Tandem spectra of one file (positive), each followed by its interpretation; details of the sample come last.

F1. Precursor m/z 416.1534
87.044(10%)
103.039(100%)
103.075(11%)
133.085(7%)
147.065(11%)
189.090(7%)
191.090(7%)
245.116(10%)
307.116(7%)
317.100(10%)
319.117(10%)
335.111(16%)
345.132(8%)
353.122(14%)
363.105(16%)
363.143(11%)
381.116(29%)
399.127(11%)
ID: C18H26NO10+; most likely C18H22O10 as [M+NH4]+. No structure assigned. (p = 0.94). tR 3.8 min.
Peak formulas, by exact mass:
  87.044 C4H7O2+
  103.039 C4H7O3+
  103.075 C5H11O2+
  133.085 C6H13O3+
  147.065 C6H11O4+
  189.090 C12H13O2+
  191.090 C8H15O5+
  245.116 C15H17O3+ (C3H9NO7 lost)
  307.116 C16H19O6+ (C2H7NO4 lost)
  317.100 C17H17O6+ (CH9NO4 lost)
  319.117 C17H19O6+ (CH7NO4 lost)
  335.111 C17H19O7+ (CH7NO3 lost)
  353.122 C17H21O8+ (CH5NO2 lost)
  363.105 C18H19O8+ (2 H2O + NH3 lost)
  381.116 C18H21O9+ (H2O + NH3 lost)
  399.127 C18H23O10+ (NH3 lost)

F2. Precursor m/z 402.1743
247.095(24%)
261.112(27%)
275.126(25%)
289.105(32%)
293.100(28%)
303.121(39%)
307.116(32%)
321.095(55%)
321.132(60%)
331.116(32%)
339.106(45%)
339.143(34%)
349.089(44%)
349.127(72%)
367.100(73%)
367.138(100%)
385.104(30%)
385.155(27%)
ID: C18H28NO9+; most likely C18H24O9 as [M+NH4]+. No structure assigned. (p = 0.95). tR 3.8 min.
Peak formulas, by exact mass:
  261.112 C15H17O4+ (C3H11NO5 lost)
  275.126 C16H19O4+ (C2H9NO5 lost)
  289.105 C16H17O5+ (C2H11NO4 lost)
  293.100 C15H17O6+ (C3H11NO3 lost)
  303.121 C17H19O5+ (CH9NO4 lost)
  307.116 C16H19O6+ (C2H9NO3 lost)
  321.095 C16H17O7+ (C2H11NO2 lost)
  321.132 C17H21O6+ (CH7NO3 lost)
  331.116 C18H19O6+ (H9NO3 lost)
  339.106 C16H19O8+ (C2H9NO lost)
  339.143 C17H23O7+ (CH5NO2 lost)
  349.127 C18H21O7+ (2 H2O + NH3 lost)
  367.138 C18H23O8+ (H2O + NH3 lost)

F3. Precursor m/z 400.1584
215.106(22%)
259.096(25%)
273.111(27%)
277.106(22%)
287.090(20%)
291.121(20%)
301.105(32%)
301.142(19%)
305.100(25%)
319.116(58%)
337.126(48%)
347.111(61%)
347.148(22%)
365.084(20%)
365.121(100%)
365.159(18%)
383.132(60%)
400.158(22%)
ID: C18H26NO9+; most likely C18H22O9 as [M+NH4]+. No structure assigned. (p = 0.96). tR 3.8 min.
Peak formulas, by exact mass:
  215.106 C14H15O2+ (C4H11NO7 lost)
  259.096 C15H15O4+ (C3H11NO5 lost)
  273.111 C16H17O4+ (C2H9NO5 lost)
  277.106 C15H17O5+ (C3H9NO4 lost)
  287.090 C16H15O5+ (C2H11NO4 lost)
  291.121 C16H19O5+ (C2H7NO4 lost)
  301.105 C17H17O5+ (CH9NO4 lost)
  305.100 C16H17O6+ (C2H9NO3 lost)
  319.116 C17H19O6+ (CH7NO3 lost)
  337.126 C17H21O7+ (CH5NO2 lost)
  347.111 C18H19O7+ (2 H2O + NH3 lost)
  365.121 C18H21O8+ (H2O + NH3 lost)
  383.132 C18H23O9+ (NH3 lost)
  400.158 C18H26NO9+ (precursor)

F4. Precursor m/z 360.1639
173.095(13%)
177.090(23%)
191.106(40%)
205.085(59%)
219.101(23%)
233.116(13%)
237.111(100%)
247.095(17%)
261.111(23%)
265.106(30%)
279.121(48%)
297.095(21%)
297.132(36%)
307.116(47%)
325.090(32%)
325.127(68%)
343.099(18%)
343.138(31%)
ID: C16H26NO8+; most likely C16H22O8 as [M+NH4]+. No structure assigned. (p = 0.95). tR 3.8 min.
Peak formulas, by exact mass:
  173.095 C12H13O+ (C4H13NO7 lost)
  177.090 C11H13O2+ (C5H13NO6 lost)
  191.106 C12H15O2+ (C4H11NO6 lost)
  219.101 C13H15O3+ (C3H11NO5 lost)
  233.116 C14H17O3+ (C2H9NO5 lost)
  237.111 C13H17O4+ (C3H9NO4 lost)
  247.095 C14H15O4+ (C2H11NO4 lost)
  261.111 C15H17O4+ (CH9NO4 lost)
  265.106 C14H17O5+ (C2H9NO3 lost)
  279.121 C15H19O5+ (CH7NO3 lost)
  297.095 C14H17O7+ (C2H9NO lost)
  297.132 C15H21O6+ (CH5NO2 lost)
  307.116 C16H19O6+ (2 H2O + NH3 lost)
  325.127 C16H21O7+ (H2O + NH3 lost)
  343.138 C16H23O8+ (NH3 lost)

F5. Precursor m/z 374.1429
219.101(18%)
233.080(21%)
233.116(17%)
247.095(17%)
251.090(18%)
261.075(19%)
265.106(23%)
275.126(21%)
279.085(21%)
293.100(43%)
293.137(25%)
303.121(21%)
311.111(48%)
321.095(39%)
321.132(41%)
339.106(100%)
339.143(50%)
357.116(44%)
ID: C16H24NO9+; most likely C16H20O9 as [M+NH4]+. No structure assigned. (p = 0.97). tR 3.8 min.
Peak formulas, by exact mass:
  219.101 C13H15O3+ (C3H9NO6 lost)
  233.080 C13H13O4+ (C3H11NO5 lost)
  233.116 C14H17O3+ (C2H7NO6 lost)
  247.095 C14H15O4+ (C2H9NO5 lost)
  251.090 C13H15O5+ (C3H9NO4 lost)
  261.075 C14H13O5+ (C2H11NO4 lost)
  265.106 C14H17O5+ (C2H7NO4 lost)
  279.085 C14H15O6+ (C2H9NO3 lost)
  293.100 C15H17O6+ (CH7NO3 lost)
  311.111 C15H19O7+ (CH5NO2 lost)
  321.095 C16H17O7+ (2 H2O + NH3 lost)
  339.106 C16H19O8+ (H2O + NH3 lost)
  357.116 C16H21O9+ (NH3 lost)

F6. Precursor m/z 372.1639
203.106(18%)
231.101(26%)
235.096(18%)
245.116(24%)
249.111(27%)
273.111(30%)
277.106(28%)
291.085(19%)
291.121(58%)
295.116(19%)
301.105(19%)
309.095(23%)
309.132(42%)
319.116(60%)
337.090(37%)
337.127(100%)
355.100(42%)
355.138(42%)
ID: C17H26NO8+; most likely C17H22O8 as [M+NH4]+. No structure assigned. (p = 0.94). tR 3.8 min.
Peak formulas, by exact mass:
  203.106 C13H15O2+ (C4H11NO6 lost)
  231.101 C14H15O3+ (C3H11NO5 lost)
  235.096 C13H15O4+ (C4H11NO4 lost)
  245.116 C15H17O3+ (C2H9NO5 lost)
  249.111 C14H17O4+ (C3H9NO4 lost)
  273.111 C16H17O4+ (CH9NO4 lost)
  277.106 C15H17O5+ (C2H9NO3 lost)
  291.085 C15H15O6+ (C2H11NO2 lost)
  291.121 C16H19O5+ (CH7NO3 lost)
  295.116 C15H19O6+ (C2H7NO2 lost)
  301.105 C17H17O5+ (H9NO3 lost)
  309.095 C15H17O7+ (C2H9NO lost)
  309.132 C16H21O6+ (CH5NO2 lost)
  319.116 C17H19O6+ (2 H2O + NH3 lost)
  337.127 C17H21O7+ (H2O + NH3 lost)
  355.138 C17H23O8+ (NH3 lost)

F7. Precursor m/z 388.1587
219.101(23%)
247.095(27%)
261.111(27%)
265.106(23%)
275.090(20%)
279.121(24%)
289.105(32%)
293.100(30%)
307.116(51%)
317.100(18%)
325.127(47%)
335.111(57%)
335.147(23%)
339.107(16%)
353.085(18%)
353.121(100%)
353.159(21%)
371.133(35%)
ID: C17H26NO9+; most likely C17H22O9 as [M+NH4]+. No structure assigned. Class: Prenol lipids. (p = 0.97). tR 3.8 min.
Peak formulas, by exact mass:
  219.101 C13H15O3+ (C4H11NO6 lost)
  247.095 C14H15O4+ (C3H11NO5 lost)
  261.111 C15H17O4+ (C2H9NO5 lost)
  265.106 C14H17O5+ (C3H9NO4 lost)
  275.090 C15H15O5+ (C2H11NO4 lost)
  279.121 C15H19O5+ (C2H7NO4 lost)
  289.105 C16H17O5+ (CH9NO4 lost)
  293.100 C15H17O6+ (C2H9NO3 lost)
  307.116 C16H19O6+ (CH7NO3 lost)
  317.100 C17H17O6+ (H9NO3 lost)
  325.127 C16H21O7+ (CH5NO2 lost)
  335.111 C17H19O7+ (2 H2O + NH3 lost)
  339.107 C16H19O8+ (CH7NO lost)
  353.121 C17H21O8+ (H2O + NH3 lost)
  371.133 C17H23O9+ (NH3 lost)

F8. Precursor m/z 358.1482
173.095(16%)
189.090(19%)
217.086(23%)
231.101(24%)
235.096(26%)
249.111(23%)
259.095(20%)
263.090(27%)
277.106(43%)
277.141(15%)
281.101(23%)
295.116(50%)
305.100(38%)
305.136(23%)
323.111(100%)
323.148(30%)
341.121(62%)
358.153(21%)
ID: C16H24NO8+; most likely C16H20O8 as [M+NH4]+. No structure assigned. (p = 0.94). tR 3.8 min.
Peak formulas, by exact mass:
  173.095 C12H13O+ (C4H11NO7 lost)
  189.090 C12H13O2+ (C4H11NO6 lost)
  217.086 C13H13O3+ (C3H11NO5 lost)
  231.101 C14H15O3+ (C2H9NO5 lost)
  235.096 C13H15O4+ (C3H9NO4 lost)
  249.111 C14H17O4+ (C2H7NO4 lost)
  259.095 C15H15O4+ (CH9NO4 lost)
  263.090 C14H15O5+ (C2H9NO3 lost)
  277.106 C15H17O5+ (CH7NO3 lost)
  281.101 C14H17O6+ (C2H7NO2 lost)
  295.116 C15H19O6+ (CH5NO2 lost)
  305.100 C16H17O6+ (2 H2O + NH3 lost)
  323.111 C16H19O7+ (H2O + NH3 lost)
  341.121 C16H21O8+ (NH3 lost)

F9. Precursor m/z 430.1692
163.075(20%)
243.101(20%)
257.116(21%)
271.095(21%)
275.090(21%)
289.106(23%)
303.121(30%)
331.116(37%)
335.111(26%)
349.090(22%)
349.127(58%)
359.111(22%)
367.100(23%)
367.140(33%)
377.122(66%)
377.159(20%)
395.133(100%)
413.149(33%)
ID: C19H28NO10+; most likely C19H24O10 as [M+NH4]+. No structure assigned. (p = 0.92). tR 3.8 min.
Peak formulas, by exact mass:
  163.075 C10H11O2+
  257.116 C16H17O3+ (C3H11NO7 lost)
  271.095 C16H15O4+ (C3H13NO6 lost)
  289.106 C16H17O5+ (C3H11NO5 lost)
  303.121 C17H19O5+ (C2H9NO5 lost)
  331.116 C18H19O6+ (CH9NO4 lost)
  335.111 C17H19O7+ (C2H9NO3 lost)
  349.090 C17H17O8+ (C2H11NO2 lost)
  349.127 C18H21O7+ (CH7NO3 lost)
  359.111 C19H19O7+ (H9NO3 lost)
  367.100 C17H19O9+ (C2H9NO lost)
  377.122 C19H21O8+ (2 H2O + NH3 lost)
  395.133 C19H23O9+ (H2O + NH3 lost)

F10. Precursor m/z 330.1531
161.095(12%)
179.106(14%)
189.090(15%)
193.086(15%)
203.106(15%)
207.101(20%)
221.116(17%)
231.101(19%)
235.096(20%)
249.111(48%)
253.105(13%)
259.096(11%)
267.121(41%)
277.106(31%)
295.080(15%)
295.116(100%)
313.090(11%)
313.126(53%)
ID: C15H24NO7+; most likely C15H20O7 as [M+NH4]+. No structure assigned. (p = 0.98). tR 3.9 min.
Peak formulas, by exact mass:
  161.095 C11H13O+ (C4H11NO6 lost)
  179.106 C11H15O2+ (C4H9NO5 lost)
  189.090 C12H13O2+ (C3H11NO5 lost)
  193.086 C11H13O3+ (C4H11NO4 lost)
  203.106 C13H15O2+ (C2H9NO5 lost)
  207.101 C12H15O3+ (C3H9NO4 lost)
  221.116 C13H17O3+ (C2H7NO4 lost)
  231.101 C14H15O3+ (CH9NO4 lost)
  235.096 C13H15O4+ (C2H9NO3 lost)
  249.111 C14H17O4+ (CH7NO3 lost)
  253.105 C13H17O5+ (C2H7NO2 lost)
  259.096 C15H15O4+ (H9NO3 lost)
  267.121 C14H19O5+ (CH5NO2 lost)
  277.106 C15H17O5+ (2 H2O + NH3 lost)
  295.116 C15H19O6+ (H2O + NH3 lost)
  313.126 C15H21O7+ (NH3 lost)

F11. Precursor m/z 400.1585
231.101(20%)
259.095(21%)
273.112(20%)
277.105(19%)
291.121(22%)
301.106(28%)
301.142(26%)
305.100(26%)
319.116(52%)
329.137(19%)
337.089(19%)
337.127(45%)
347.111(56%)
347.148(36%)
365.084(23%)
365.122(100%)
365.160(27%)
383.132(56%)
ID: C18H26NO9+; most likely C18H22O9 as [M+NH4]+. No structure assigned. (p = 0.96). tR 3.9 min.
Peak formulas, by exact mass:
  231.101 C14H15O3+ (C4H11NO6 lost)
  259.095 C15H15O4+ (C3H11NO5 lost)
  273.112 C16H17O4+ (C2H9NO5 lost)
  277.105 C15H17O5+ (C3H9NO4 lost)
  291.121 C16H19O5+ (C2H7NO4 lost)
  301.106 C17H17O5+ (CH9NO4 lost)
  305.100 C16H17O6+ (C2H9NO3 lost)
  319.116 C17H19O6+ (CH7NO3 lost)
  337.089 C16H17O8+ (C2H9NO lost)
  337.127 C17H21O7+ (CH5NO2 lost)
  347.111 C18H19O7+ (2 H2O + NH3 lost)
  365.122 C18H21O8+ (H2O + NH3 lost)
  383.132 C18H23O9+ (NH3 lost)

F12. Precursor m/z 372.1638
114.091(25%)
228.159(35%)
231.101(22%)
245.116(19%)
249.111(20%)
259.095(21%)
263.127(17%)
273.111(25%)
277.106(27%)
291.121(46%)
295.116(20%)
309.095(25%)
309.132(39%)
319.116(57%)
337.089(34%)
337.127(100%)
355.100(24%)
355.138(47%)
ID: Composition C17H26NO8+; not identified further. (p = 1.00). tR 3.9 min.
Peak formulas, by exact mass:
  228.159 C12H22NO3+ (C5H4O5 lost)
  231.101 C14H15O3+ (C3H11NO5 lost)
  245.116 C15H17O3+ (C2H9NO5 lost)
  249.111 C14H17O4+ (C3H9NO4 lost)
  259.095 C15H15O4+ (C2H11NO4 lost)
  263.127 C15H19O4+ (C2H7NO4 lost)
  273.111 C16H17O4+ (CH9NO4 lost)
  277.106 C15H17O5+ (C2H9NO3 lost)
  291.121 C16H19O5+ (CH7NO3 lost)
  295.116 C15H19O6+ (C2H7NO2 lost)
  309.095 C15H17O7+ (C2H9NO lost)
  309.132 C16H21O6+ (CH5NO2 lost)
  319.116 C17H19O6+ (2 H2O + NH3 lost)
  337.127 C17H21O7+ (H2O + NH3 lost)
  355.138 C17H23O8+ (NH3 lost)

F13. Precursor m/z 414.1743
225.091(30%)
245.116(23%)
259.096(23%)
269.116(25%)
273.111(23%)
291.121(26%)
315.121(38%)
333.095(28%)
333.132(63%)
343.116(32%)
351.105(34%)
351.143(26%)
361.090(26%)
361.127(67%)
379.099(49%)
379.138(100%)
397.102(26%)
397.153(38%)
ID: C19H28NO9+; most likely C19H24O9 as [M+NH4]+. No structure assigned. (p = 0.95). tR 3.9 min.
Peak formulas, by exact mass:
  225.091 C15H13O2+ (C4H15NO7 lost)
  245.116 C15H17O3+ (C4H11NO6 lost)
  269.116 C17H17O3+ (C2H11NO6 lost)
  273.111 C16H17O4+ (C3H11NO5 lost)
  291.121 C16H19O5+ (C3H9NO4 lost)
  315.121 C18H19O5+ (CH9NO4 lost)
  333.095 C17H17O7+ (C2H11NO2 lost)
  333.132 C18H21O6+ (CH7NO3 lost)
  343.116 C19H19O6+ (H9NO3 lost)
  351.105 C17H19O8+ (C2H9NO lost)
  351.143 C18H23O7+ (CH5NO2 lost)
  361.127 C19H21O7+ (2 H2O + NH3 lost)
  379.138 C19H23O8+ (H2O + NH3 lost)

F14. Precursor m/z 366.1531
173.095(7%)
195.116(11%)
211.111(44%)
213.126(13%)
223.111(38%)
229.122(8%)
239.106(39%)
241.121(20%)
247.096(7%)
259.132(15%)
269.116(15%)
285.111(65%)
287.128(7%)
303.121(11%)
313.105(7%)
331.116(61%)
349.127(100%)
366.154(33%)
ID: C18H24NO7+; most likely C18H20O7 as [M+NH4]+. No structure assigned. (p = 0.99). tR 3.9 min.
Peak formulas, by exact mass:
  173.095 C12H13O+ (C6H11NO6 lost)
  195.116 C15H15+ (C3H9NO7 lost)
  211.111 C15H15O+ (C3H9NO6 lost)
  213.126 C15H17O+ (C3H7NO6 lost)
  223.111 C16H15O+ (C2H9NO6 lost)
  229.122 C15H17O2+ (C3H7NO5 lost)
  239.106 C16H15O2+ (C2H9NO5 lost)
  241.121 C16H17O2+ (C2H7NO5 lost)
  247.096 C14H15O4+ (C4H9NO3 lost)
  259.132 C16H19O3+ (C2H5NO4 lost)
  269.116 C17H17O3+ (CH7NO4 lost)
  285.111 C17H17O4+ (CH7NO3 lost)
  287.128 C17H19O4+ (CH5NO3 lost)
  303.121 C17H19O5+ (CH5NO2 lost)
  313.105 C18H17O5+ (2 H2O + NH3 lost)
  331.116 C18H19O6+ (H2O + NH3 lost)
  349.127 C18H21O7+ (NH3 lost)
  366.154 C18H24NO7+ (precursor)

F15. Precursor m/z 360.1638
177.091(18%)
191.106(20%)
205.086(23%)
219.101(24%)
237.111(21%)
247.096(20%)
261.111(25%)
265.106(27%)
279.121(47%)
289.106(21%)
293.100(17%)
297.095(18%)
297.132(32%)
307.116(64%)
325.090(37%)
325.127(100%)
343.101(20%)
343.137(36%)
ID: C16H26NO8+; most likely C16H22O8 as [M+NH4]+. No structure assigned. (p = 0.97). tR 3.9 min.
Peak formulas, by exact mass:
  177.091 C11H13O2+ (C5H13NO6 lost)
  191.106 C12H15O2+ (C4H11NO6 lost)
  219.101 C13H15O3+ (C3H11NO5 lost)
  237.111 C13H17O4+ (C3H9NO4 lost)
  247.096 C14H15O4+ (C2H11NO4 lost)
  261.111 C15H17O4+ (CH9NO4 lost)
  265.106 C14H17O5+ (C2H9NO3 lost)
  279.121 C15H19O5+ (CH7NO3 lost)
  289.106 C16H17O5+ (H9NO3 lost)
  293.100 C15H17O6+ (CH9NO2 lost)
  297.095 C14H17O7+ (C2H9NO lost)
  297.132 C15H21O6+ (CH5NO2 lost)
  307.116 C16H19O6+ (2 H2O + NH3 lost)
  325.127 C16H21O7+ (H2O + NH3 lost)
  343.137 C16H23O8+ (NH3 lost)

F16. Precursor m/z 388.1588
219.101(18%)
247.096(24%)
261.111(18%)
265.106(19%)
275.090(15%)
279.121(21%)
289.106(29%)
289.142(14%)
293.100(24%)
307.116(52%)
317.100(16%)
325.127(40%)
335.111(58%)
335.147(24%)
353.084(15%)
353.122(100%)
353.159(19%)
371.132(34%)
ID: C17H26NO9+; most likely C17H22O9 as [M+NH4]+. No structure assigned. Class: Prenol lipids. (p = 0.97). tR 3.9 min.
Peak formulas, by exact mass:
  219.101 C13H15O3+ (C4H11NO6 lost)
  247.096 C14H15O4+ (C3H11NO5 lost)
  261.111 C15H17O4+ (C2H9NO5 lost)
  265.106 C14H17O5+ (C3H9NO4 lost)
  275.090 C15H15O5+ (C2H11NO4 lost)
  279.121 C15H19O5+ (C2H7NO4 lost)
  289.106 C16H17O5+ (CH9NO4 lost)
  293.100 C15H17O6+ (C2H9NO3 lost)
  307.116 C16H19O6+ (CH7NO3 lost)
  317.100 C17H17O6+ (H9NO3 lost)
  325.127 C16H21O7+ (CH5NO2 lost)
  335.111 C17H19O7+ (2 H2O + NH3 lost)
  353.122 C17H21O8+ (H2O + NH3 lost)
  371.132 C17H23O9+ (NH3 lost)

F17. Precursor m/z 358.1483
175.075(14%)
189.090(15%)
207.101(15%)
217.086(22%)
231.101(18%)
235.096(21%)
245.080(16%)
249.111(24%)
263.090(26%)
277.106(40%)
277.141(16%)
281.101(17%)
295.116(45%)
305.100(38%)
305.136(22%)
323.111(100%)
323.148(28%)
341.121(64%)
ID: C16H24NO8+; most likely C16H20O8 as [M+NH4]+. No structure assigned. (p = 0.96). tR 3.9 min.
Peak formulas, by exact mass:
  175.075 C11H11O2+ (C5H13NO6 lost)
  189.090 C12H13O2+ (C4H11NO6 lost)
  207.101 C12H15O3+ (C4H9NO5 lost)
  217.086 C13H13O3+ (C3H11NO5 lost)
  231.101 C14H15O3+ (C2H9NO5 lost)
  235.096 C13H15O4+ (C3H9NO4 lost)
  245.080 C14H13O4+ (C2H11NO4 lost)
  249.111 C14H17O4+ (C2H7NO4 lost)
  263.090 C14H15O5+ (C2H9NO3 lost)
  277.106 C15H17O5+ (CH7NO3 lost)
  281.101 C14H17O6+ (C2H7NO2 lost)
  295.116 C15H19O6+ (CH5NO2 lost)
  305.100 C16H17O6+ (2 H2O + NH3 lost)
  323.111 C16H19O7+ (H2O + NH3 lost)
  341.121 C16H21O8+ (NH3 lost)

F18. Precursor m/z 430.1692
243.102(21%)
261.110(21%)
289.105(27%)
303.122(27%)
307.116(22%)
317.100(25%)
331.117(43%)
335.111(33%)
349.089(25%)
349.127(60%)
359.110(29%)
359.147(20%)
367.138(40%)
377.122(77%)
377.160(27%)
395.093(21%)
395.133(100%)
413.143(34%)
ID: C19H28NO10+; most likely C19H24O10 as [M+NH4]+. No structure assigned. (p = 0.93). tR 3.9 min.
Peak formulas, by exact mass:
  261.110 C15H17O4+ (C4H11NO6 lost)
  289.105 C16H17O5+ (C3H11NO5 lost)
  303.122 C17H19O5+ (C2H9NO5 lost)
  307.116 C16H19O6+ (C3H9NO4 lost)
  317.100 C17H17O6+ (C2H11NO4 lost)
  331.117 C18H19O6+ (CH9NO4 lost)
  335.111 C17H19O7+ (C2H9NO3 lost)
  349.089 C17H17O8+ (C2H11NO2 lost)
  349.127 C18H21O7+ (CH7NO3 lost)
  359.110 C19H19O7+ (H9NO3 lost)
  367.138 C18H23O8+ (CH5NO2 lost)
  377.122 C19H21O8+ (2 H2O + NH3 lost)
  395.133 C19H23O9+ (H2O + NH3 lost)
  413.143 C19H25O10+ (NH3 lost)

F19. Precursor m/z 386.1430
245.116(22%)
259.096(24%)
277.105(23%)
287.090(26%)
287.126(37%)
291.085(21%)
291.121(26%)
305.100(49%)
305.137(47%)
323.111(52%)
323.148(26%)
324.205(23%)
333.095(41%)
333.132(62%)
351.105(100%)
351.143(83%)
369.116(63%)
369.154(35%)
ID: C17H24NO9+; most likely C17H20O9 as [M+NH4]+. No structure assigned. (p = 0.93). tR 3.9 min.
Peak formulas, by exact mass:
  245.116 C15H17O3+ (C2H7NO6 lost)
  259.096 C15H15O4+ (C2H9NO5 lost)
  277.105 C15H17O5+ (C2H7NO4 lost)
  287.090 C16H15O5+ (CH9NO4 lost)
  291.085 C15H15O6+ (C2H9NO3 lost)
  291.121 C16H19O5+ (CH5NO4 lost)
  305.100 C16H17O6+ (CH7NO3 lost)
  323.111 C16H19O7+ (CH5NO2 lost)
  333.095 C17H17O7+ (2 H2O + NH3 lost)
  351.105 C17H19O8+ (H2O + NH3 lost)
  369.116 C17H21O9+ (NH3 lost)

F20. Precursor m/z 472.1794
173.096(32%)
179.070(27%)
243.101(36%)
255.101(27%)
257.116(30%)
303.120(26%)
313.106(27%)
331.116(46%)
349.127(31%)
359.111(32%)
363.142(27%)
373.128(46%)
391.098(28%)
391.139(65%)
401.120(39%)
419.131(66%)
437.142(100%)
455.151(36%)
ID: C21H30NO11+; most likely C21H26O11 as [M+NH4]+. No structure assigned. (p = 0.95). tR 3.9 min.
Peak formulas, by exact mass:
  173.096 C12H13O+
  179.070 C10H11O3+
  243.101 C15H15O3+
  255.101 C16H15O3+
  257.116 C16H17O3+
  313.106 C18H17O5+ (C3H13NO6 lost)
  331.116 C18H19O6+ (C3H11NO5 lost)
  349.127 C18H21O7+ (C3H9NO4 lost)
  359.111 C19H19O7+ (C2H11NO4 lost)
  363.142 C19H23O7+ (C2H7NO4 lost)
  373.128 C20H21O7+ (CH9NO4 lost)
  401.120 C21H21O8+ (H9NO3 lost)
  419.131 C21H23O9+ (2 H2O + NH3 lost)
  437.142 C21H25O10+ (H2O + NH3 lost)
  455.151 C21H27O11+ (NH3 lost)

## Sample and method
Source given for the study: environmental samples
Instrument: Q Exactive
Preparation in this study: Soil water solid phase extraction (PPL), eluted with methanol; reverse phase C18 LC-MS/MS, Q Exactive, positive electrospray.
Setting: Amazon rain-forest soil
Material: soil dissolved organic matter
Extract: solid phase extraction (PPL), methanol
Method: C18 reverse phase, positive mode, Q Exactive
Study: Soil DOM
Keywords: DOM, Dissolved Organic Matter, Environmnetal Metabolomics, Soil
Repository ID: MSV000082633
